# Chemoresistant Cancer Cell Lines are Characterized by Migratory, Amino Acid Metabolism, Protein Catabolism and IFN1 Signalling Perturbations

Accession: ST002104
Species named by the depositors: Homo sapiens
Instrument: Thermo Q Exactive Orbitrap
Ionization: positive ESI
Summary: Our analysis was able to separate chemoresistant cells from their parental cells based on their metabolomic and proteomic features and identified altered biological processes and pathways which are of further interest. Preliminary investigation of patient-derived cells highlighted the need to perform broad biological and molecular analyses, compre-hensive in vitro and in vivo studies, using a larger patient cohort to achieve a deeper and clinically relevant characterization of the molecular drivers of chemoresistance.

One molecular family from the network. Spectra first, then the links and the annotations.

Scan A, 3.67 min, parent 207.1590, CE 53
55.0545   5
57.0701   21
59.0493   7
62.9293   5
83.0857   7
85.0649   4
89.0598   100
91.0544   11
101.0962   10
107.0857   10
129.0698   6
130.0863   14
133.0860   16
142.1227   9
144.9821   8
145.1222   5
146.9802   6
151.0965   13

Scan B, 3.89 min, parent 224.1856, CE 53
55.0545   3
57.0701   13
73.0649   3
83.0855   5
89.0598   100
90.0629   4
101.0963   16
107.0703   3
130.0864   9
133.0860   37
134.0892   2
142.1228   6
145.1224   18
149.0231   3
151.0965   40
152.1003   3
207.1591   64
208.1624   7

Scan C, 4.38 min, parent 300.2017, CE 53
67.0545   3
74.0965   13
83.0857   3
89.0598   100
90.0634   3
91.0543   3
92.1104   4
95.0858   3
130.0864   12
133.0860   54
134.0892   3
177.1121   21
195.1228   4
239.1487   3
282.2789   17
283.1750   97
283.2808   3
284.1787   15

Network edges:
B to C: +76.0161, +C2H4O3
A to B: +17.0266, +H3N

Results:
B: Triethylene glycol monobutyl ether, CCCCOCCOCCOCCO; C10H22O4, [M+NH4]+. No standard was run. Class: Organooxygen compounds.
C: Hexaethylene glycol, OCCOCCOCCOCCOCCOCCO; C12H26O7, [M+NH4]+. No standard was run. Class: Organooxygen compounds.
A: Fragments: 89.0598 C4H9O2+, 57.0701 C4H9+. The ion is C10H23O4+. Class: Organooxygen compounds.
